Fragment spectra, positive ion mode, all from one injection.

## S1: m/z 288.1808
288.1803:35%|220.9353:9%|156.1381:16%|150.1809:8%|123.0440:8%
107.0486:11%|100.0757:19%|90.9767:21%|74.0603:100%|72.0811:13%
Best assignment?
C14H26NO5+; most likely C14H25NO5 as [M+H]+. No structure assigned. Estimated probability 0.93. Elutes at 168 s.
Chance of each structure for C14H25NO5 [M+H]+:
- COC(=O)CCC(=O)OC1CC(C)(C)N(O)C(C)(C)C1: 0.16
- CC1(C)CC(OC(=O)CCCC(=O)O)CC(C)(C)N1O (in silico): 0.11
- CC(CC(=O)O)C(=O)OC1CC(C)(C)N(O)C(C)(C)C1: 0.04
- other: 0.69
Peaks:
- 72.0811 = C4H10N+
- 74.0603 = C3H8NO+
- 100.0757 = C5H10NO+
- 107.0486 = C7H7O+
- 123.0440 = C7H7O2+
- 156.1381 = C9H18NO+
- 288.1803 = C14H26NO5+ precursor

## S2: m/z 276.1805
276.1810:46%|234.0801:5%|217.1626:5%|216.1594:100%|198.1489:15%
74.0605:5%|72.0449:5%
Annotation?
C13H26NO5+; most likely C13H25NO5 as [M+H]+. No structure assigned. Estimated probability 0.96. Elutes at 131 s.
Peaks:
- 72.0449 = C3H6NO+
- 74.0605 = C3H8NO+
- 198.1489 = C11H20NO2+ (C2H6O3 lost)
- 216.1594 = C11H22NO3+ (C2H4O2 lost)
- 276.1810 = C13H26NO5+ precursor

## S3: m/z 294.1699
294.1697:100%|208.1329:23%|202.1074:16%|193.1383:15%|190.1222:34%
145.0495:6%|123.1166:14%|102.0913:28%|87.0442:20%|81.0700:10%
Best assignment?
The ion is C16H24NO4+. Estimated probability 0.96. Elutes at 139 s.
Peaks:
- 81.0700 = C6H9+
- 87.0442 = C4H7O2+
- 102.0913 = C5H12NO+
- 123.1166 = C9H15+
- 145.0495 = C6H9O4+
- 190.1222 = C12H16NO+
- 202.1074 = C9H16NO4+ (C7H8 lost)
- 208.1329 = C12H18NO2+ (C4H6O2 lost)
- 294.1697 = C16H24NO4+ precursor

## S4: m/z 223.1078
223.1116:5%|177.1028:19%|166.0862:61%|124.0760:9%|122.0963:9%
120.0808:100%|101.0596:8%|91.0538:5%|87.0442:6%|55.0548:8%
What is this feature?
Glycyl-phenylalanine, NCC(=O)NC(Cc1ccccc1)C(=O)O or a close isomer (C11H14N2O3, [M+H]+). Likely class: Carboxylic acids and derivatives. Estimated probability 0.90. Elutes at 48 s.
Chance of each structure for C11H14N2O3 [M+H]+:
- Glycyl-phenylalanine, NCC(=O)NC(Cc1ccccc1)C(=O)O: 0.90
- other: 0.10
Peaks:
- 55.0548 = C4H7+
- 87.0442 = C4H7O2+
- 91.0538 = C7H7+
- 101.0596 = C5H9O2+
- 120.0808 = C8H10N+
- 122.0963 = C8H12N+
- 124.0760 = C7H10NO+ (C4H5NO2 lost)
- 166.0862 = C9H12NO2+ (C2H3NO lost)
- 177.1028 = C10H13N2O+ (CH2O2 lost)

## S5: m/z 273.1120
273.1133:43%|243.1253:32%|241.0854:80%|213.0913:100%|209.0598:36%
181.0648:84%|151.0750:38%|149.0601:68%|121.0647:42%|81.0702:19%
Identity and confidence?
C16H17O4+; most likely C16H16O4 as [M+H]+. No structure assigned. Estimated probability 0.91. Elutes at 172 s.
Chance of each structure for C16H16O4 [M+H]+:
- 3,3'-dimethoxystilbene-4,4'-diol, COc1cc(C=Cc2ccc(O)c(OC)c2)ccc1O: 0.09
- COc1ccc(C=Cc2ccc(OC)c(O)c2)cc1O: 0.07
- other: 0.84
Peaks:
- 81.0702 = C6H9+
- 121.0647 = C8H9O+
- 149.0601 = C9H9O2+
- 151.0750 = C9H11O2+
- 181.0648 = C13H9O+ (C3H8O3 lost)
- 209.0598 = C14H9O2+ (C2H8O2 lost)
- 213.0913 = C14H13O2+ (C2H4O2 lost)
- 241.0854 = C15H13O3+ (CH4O lost)
- 273.1133 = C16H17O4+ precursor

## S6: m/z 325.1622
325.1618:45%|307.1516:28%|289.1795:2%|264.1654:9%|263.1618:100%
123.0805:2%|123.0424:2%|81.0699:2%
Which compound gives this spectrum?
C15H26NaO6+; most likely C15H26O6 as [M+Na]+. No structure assigned. Estimated probability 0.98. Elutes at 176 s.
Peaks:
- 263.1618 = C14H24NaO3+ (CH2O3 lost)
- 307.1516 = C15H24NaO5+ (H2O lost)
- 325.1618 = C15H26NaO6+ precursor

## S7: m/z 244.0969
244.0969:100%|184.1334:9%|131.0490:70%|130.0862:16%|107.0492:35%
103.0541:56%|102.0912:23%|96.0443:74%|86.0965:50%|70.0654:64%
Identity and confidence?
Best ion formula, uncertain: C14H14NO3+. Estimated probability 0.86. Elutes at 128 s.
Chance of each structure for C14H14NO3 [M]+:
- 2-(3-hydroxypyridin-1-ium-1-yl)-3-phenylpropanoate, O=C(O)C(Cc1ccccc1)[n+]1cccc(O)c1: 0.30
- other: 0.70
Peaks:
- 70.0654 = C4H8N+
- 96.0443 = C5H6NO+
- 103.0541 = C8H7+
- 107.0492 = C7H7O+
- 131.0490 = C9H7O+
- 244.0969 = C14H14NO3+ precursor

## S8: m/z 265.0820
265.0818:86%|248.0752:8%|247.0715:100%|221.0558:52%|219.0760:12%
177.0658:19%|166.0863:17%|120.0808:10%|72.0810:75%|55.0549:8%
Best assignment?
Best ion formula, uncertain: C12H13N2O5+. Estimated probability 0.64. Elutes at 111 s.
Peaks:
- 55.0549 = C4H7+
- 120.0808 = C8H10N+
- 166.0863 = C9H12NO2+ (C3HNO3 lost)
- 177.0658 = C9H9N2O2+ (C3H4O3 lost)
- 219.0760 = C11H11N2O3+ (CH2O2 lost)
- 221.0558 = C10H9N2O4+ (C2H4O lost)
- 247.0715 = C12H11N2O4+ (H2O lost)
- 265.0818 = C12H13N2O5+ precursor

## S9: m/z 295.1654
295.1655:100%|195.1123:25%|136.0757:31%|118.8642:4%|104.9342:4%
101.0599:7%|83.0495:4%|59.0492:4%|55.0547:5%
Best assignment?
The ion is C15H23N2O4+. Estimated probability 1.00. Elutes at 113 s.
Peaks:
- 55.0547 = C4H7+
- 59.0492 = C3H7O+
- 83.0495 = C5H7O+
- 101.0599 = C5H9O2+
- 136.0757 = C8H10NO+
- 195.1123 = C10H15N2O2+
- 295.1655 = C15H23N2O4+ precursor

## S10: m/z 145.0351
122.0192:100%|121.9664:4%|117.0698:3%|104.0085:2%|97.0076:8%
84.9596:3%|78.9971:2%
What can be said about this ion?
Unassigned. Elutes at 79 s.

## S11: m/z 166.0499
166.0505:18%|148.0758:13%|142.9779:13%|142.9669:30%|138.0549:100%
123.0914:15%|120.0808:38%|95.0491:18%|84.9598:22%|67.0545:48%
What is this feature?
The ion is C8H8NO3+. Estimated probability 0.98. Elutes at 71 s.
Peaks:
- 67.0545 = C5H7+ (C3HNO3 lost)
- 95.0491 = C6H7O+ (C2HNO2 lost)
- 138.0549 = C7H8NO2+ (CO lost)
- 166.0505 = C8H8NO3+ precursor

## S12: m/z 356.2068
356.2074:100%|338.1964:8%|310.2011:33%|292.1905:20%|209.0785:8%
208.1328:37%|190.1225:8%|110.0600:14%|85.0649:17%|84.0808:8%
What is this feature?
C18H30NO6+; most likely C18H29NO6 as [M+H]+. No structure assigned. Estimated probability 0.76. Elutes at 197 s.
Peaks:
- 84.0808 = C5H10N+
- 85.0649 = C5H9O+
- 110.0600 = C6H8NO+
- 190.1225 = C12H16NO+
- 208.1328 = C12H18NO2+
- 292.1905 = C17H26NO3+ (CH2O2 + H2O lost)
- 310.2011 = C17H28NO4+ (CH2O2 lost)
- 338.1964 = C18H28NO5+ (H2O lost)
- 356.2074 = C18H30NO6+ precursor

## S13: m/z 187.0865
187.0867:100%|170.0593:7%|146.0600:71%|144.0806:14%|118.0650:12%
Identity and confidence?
The ion is C11H11N2O+. Estimated probability 1.00. Elutes at 65 s.
Peaks:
- 118.0650 = C8H8N+ (C3H3NO lost)
- 144.0806 = C10H10N+ (HNCO lost)
- 146.0600 = C9H8NO+ (C2H3N lost)
- 170.0593 = C11H8NO+ (NH3 lost)
- 187.0867 = C11H11N2O+ precursor

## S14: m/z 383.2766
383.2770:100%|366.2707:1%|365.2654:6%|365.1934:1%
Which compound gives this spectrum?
C20H40NaO5+; most likely C20H40O5 as [M+Na]+. No structure assigned. Estimated probability 0.98. Elutes at 218 s.
Peaks:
- 365.2654 = C20H38NaO4+ (H2O lost)
- 383.2770 = C20H40NaO5+ precursor

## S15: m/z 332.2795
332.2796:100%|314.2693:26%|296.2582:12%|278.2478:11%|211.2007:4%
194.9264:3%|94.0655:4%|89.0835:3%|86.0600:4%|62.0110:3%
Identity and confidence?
C18H38NO4+; most likely C18H37NO4 as [M+H]+. No structure assigned. Estimated probability 0.95. Elutes at 197 s.
Peaks:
- 86.0600 = C4H8NO+
- 94.0655 = C6H8N+
- 278.2478 = C18H32NO+ (3 H2O lost)
- 296.2582 = C18H34NO2+ (2 H2O lost)
- 314.2693 = C18H36NO3+ (H2O lost)
- 332.2796 = C18H38NO4+ precursor

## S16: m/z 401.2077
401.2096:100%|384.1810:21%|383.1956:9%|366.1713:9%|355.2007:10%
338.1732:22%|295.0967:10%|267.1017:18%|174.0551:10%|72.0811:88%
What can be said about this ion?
C22H29N2O5+; most likely C22H28N2O5 as [M+H]+. No structure assigned. Estimated probability 0.93. Elutes at 166 s.
Peaks:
- 72.0811 = C4H10N+
- 174.0551 = C10H8NO2+
- 267.1017 = C17H15O3+
- 355.2007 = C21H27N2O3+ (CH2O2 lost)
- 366.1713 = C22H24NO4+ (H2O + NH3 lost)
- 383.1956 = C22H27N2O4+ (H2O lost)
- 384.1810 = C22H26NO5+ (NH3 lost)
- 401.2096 = C22H29N2O5+ precursor

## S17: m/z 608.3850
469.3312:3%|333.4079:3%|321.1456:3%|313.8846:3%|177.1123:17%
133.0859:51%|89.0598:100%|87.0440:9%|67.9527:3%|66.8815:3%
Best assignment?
Best structure, with high confidence: HO-PEG13-OH, OCCOCCOCCOCCOCCOCCOCCOCCOCCOCCOCCOCCOCCO (C26H54O14, [M+NH4]+). Likely class: Organooxygen compounds. Estimated probability 0.96. Elutes at 183 s.
Chance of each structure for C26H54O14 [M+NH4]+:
- HO-PEG13-OH, OCCOCCOCCOCCOCCOCCOCCOCCOCCOCCOCCOCCOCCO: 0.96
- other: 0.04
Peaks:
- 87.0440 = C4H7O2+
- 89.0598 = C4H9O2+
- 133.0859 = C6H13O3+
- 177.1123 = C8H17O4+

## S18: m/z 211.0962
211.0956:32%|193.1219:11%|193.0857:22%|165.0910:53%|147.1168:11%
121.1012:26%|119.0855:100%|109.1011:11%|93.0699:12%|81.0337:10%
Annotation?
C11H15O4+; most likely C11H14O4 as [M+H]+. No structure assigned. Estimated probability 0.94. Elutes at 185 s.
Peaks:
- 81.0337 = C5H5O+
- 93.0699 = C7H9+
- 109.1011 = C8H13+
- 119.0855 = C9H11+ (C2H4O4 lost)
- 121.1012 = C9H13+ (C2H2O4 lost)
- 165.0910 = C10H13O2+ (CH2O2 lost)
- 193.0857 = C11H13O3+ (H2O lost)
- 211.0956 = C11H15O4+ precursor

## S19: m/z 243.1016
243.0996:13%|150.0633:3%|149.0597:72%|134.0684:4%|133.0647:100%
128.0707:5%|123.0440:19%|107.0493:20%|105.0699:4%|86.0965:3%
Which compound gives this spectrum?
The ion is C15H15O3+. Estimated probability 1.00. Elutes at 159 s.
Peaks:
- 107.0493 = C7H7O+
- 123.0440 = C7H7O2+
- 133.0647 = C9H9O+
- 149.0597 = C9H9O2+ (C6H6O lost)
- 243.0996 = C15H15O3+ precursor

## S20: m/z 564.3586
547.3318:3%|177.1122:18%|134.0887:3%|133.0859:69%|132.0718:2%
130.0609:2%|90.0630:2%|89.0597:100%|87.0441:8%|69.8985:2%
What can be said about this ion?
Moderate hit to dodecaethylene glycol, OCCOCCOCCOCCOCCOCCOCCOCCOCCOCCOCCOCCO; C24H50O13 as [M+NH4]+. The formula is firmer than the structure. Elutes at 178 s.
Peaks:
- 87.0441 = C4H7O2+
- 89.0597 = C4H9O2+
- 133.0859 = C6H13O3+
- 177.1122 = C8H17O4+
- 547.3318 = C24H51O13+ (NH3 lost)

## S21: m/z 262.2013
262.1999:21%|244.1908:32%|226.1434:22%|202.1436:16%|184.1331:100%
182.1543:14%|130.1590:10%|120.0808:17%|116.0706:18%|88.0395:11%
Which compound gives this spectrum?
C13H28NO4+; most likely C13H27NO4 as [M+H]+. No structure assigned. Estimated probability 0.87. Elutes at 127 s.
Peaks:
- 88.0395 = C3H6NO2+
- 116.0706 = C5H10NO2+
- 120.0808 = C8H10N+
- 130.1590 = C8H20N+
- 182.1543 = C11H20NO+ (C2H8O3 lost)
- 184.1331 = C10H18NO2+ (C3H10O2 lost)
- 202.1436 = C10H20NO3+ (C3H8O lost)
- 244.1908 = C13H26NO3+ (H2O lost)
- 262.1999 = C13H28NO4+ precursor

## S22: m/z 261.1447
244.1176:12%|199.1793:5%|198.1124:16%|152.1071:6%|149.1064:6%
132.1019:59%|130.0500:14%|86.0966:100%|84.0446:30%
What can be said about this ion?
Putatively gamma-Glutamylleucine (C11H20N2O5, [M+H]+): CC(C)CC(N=C(O)CCC(N)C(=O)O)C(=O)O No standard was run, so an isomer is possible. Elutes at 58 s.
Peaks:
- 84.0446 = C4H6NO+
- 86.0966 = C5H12N+
- 130.0500 = C5H8NO3+
- 132.1019 = C6H14NO2+
- 152.1071 = C9H14NO+
- 198.1124 = C10H16NO3+ (CH5NO2 lost)
- 244.1176 = C11H18NO5+ (NH3 lost)

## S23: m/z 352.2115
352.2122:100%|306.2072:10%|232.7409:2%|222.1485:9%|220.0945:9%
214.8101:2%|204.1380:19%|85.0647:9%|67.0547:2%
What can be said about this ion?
C19H30NO5+; most likely C19H29NO5 as [M+H]+. No structure assigned. Estimated probability 0.71. Elutes at 160 s.
Peaks:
- 67.0547 = C5H7+
- 85.0647 = C5H9O+
- 204.1380 = C13H18NO+
- 222.1485 = C13H20NO2+
- 306.2072 = C18H28NO3+ (CH2O2 lost)
- 352.2122 = C19H30NO5+ precursor

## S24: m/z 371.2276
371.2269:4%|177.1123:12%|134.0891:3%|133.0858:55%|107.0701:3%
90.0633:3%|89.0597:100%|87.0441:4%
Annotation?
Best structure, with high confidence: Octaethylene glycol, OCCOCCOCCOCCOCCOCCOCCOCCO (C16H34O9, [M+H]+). Likely class: Organooxygen compounds. Estimated probability 0.92. Elutes at 148 s.
Chance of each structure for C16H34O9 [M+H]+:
- Octaethylene glycol, OCCOCCOCCOCCOCCOCCOCCOCCO: 0.92
- other: 0.08
Peaks:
- 87.0441 = C4H7O2+
- 89.0597 = C4H9O2+
- 133.0858 = C6H13O3+
- 177.1123 = C8H17O4+
- 371.2269 = C16H35O9+ precursor

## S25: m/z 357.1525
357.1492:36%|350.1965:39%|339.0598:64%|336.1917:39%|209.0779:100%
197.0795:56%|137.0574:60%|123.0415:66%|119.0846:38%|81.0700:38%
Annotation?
Unknown. Elutes at 209 s.

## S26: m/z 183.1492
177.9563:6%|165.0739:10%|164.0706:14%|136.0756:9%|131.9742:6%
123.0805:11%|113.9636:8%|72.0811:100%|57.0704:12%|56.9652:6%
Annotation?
The ion is C10H19N2O+. Estimated probability 0.98. Elutes at 198 s.
Peaks:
- 57.0704 = C4H9+
- 72.0811 = C4H10N+
- 123.0805 = C8H11O+ (C2H8N2 lost)

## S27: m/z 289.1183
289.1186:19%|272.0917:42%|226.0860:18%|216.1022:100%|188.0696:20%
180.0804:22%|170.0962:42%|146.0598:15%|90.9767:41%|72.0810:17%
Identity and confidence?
C15H17N2O4+; most likely C15H16N2O4 as [M+H]+. No structure assigned. Estimated probability 0.85. Elutes at 135 s.
Chance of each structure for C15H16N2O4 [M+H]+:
- O=C(O)CCC1NC(C(=O)O)Cc2c1[nH]c1ccccc21: 0.26
- other: 0.74
Peaks:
- 72.0810 = C4H10N+
- 146.0598 = C9H8NO+
- 170.0962 = C12H12N+
- 180.0804 = C13H10N+
- 216.1022 = C13H14NO2+ (C2H3NO2 lost)
- 226.0860 = C14H12NO2+ (CH5NO2 lost)
- 272.0917 = C15H14NO4+ (NH3 lost)
- 289.1186 = C15H17N2O4+ precursor

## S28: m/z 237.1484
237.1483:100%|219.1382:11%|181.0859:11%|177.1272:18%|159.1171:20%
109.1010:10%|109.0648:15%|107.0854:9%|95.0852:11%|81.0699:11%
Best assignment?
C14H21O3+; most likely C14H20O3 as [M+H]+. No structure assigned. Estimated probability 0.85. Elutes at 233 s.
Peaks:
- 81.0699 = C6H9+
- 95.0852 = C7H11+
- 107.0854 = C8H11+
- 109.0648 = C7H9O+
- 109.1010 = C8H13+
- 159.1171 = C12H15+ (C2H6O3 lost)
- 177.1272 = C12H17O+ (C2H4O2 lost)
- 181.0859 = C10H13O3+ (C4H8 lost)
- 219.1382 = C14H19O2+ (H2O lost)
- 237.1483 = C14H21O3+ precursor

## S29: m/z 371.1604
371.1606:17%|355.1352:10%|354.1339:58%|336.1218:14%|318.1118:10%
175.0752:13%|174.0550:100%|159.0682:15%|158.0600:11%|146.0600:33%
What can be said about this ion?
The ion is C20H23N2O5+. Estimated probability 0.90. Elutes at 168 s.
Peaks:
- 146.0600 = C9H8NO+
- 158.0600 = C10H8NO+
- 159.0682 = C10H9NO+•
- 174.0550 = C10H8NO2+
- 175.0752 = C11H11O2+
- 318.1118 = C20H16NO3+ (2 H2O + NH3 lost)
- 354.1339 = C20H20NO5+ (NH3 lost)
- 371.1606 = C20H23N2O5+ precursor

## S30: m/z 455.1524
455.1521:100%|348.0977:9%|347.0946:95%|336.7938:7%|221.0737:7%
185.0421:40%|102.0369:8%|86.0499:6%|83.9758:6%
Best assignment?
C19H28NaO11+; most likely C19H28O11 as [M+Na]+. No structure assigned. Estimated probability 0.96. Elutes at 131 s.
Chance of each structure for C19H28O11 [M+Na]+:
- Cc1ccc(OC2OC(CO)C(O)C(O)C2OC2OC(CO)C(O)C(O)C2O)cc1 (in silico): 0.11
- OCC1OC(OC2C(CO)OC(OCc3ccccc3)C(O)C2O)C(O)C(O)C1O: 0.05
- other: 0.84
Peaks:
- 185.0421 = C6H10NaO5+
- 347.0946 = C12H20NaO10+
- 455.1521 = C19H28NaO11+ precursor

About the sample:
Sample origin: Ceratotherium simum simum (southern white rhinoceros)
Instrument: Q Exactive
Sample metadata: latitude and longitude as deposited: 32.88 N, 117.23 W; extract: methanol-water (1:1); method: C18 reverse phase, positive ESI, Q Exactive; setting: zoo; material: feces; sex: female; health: healthy
Title: SD Zoo - Rhino fecal samples 2019
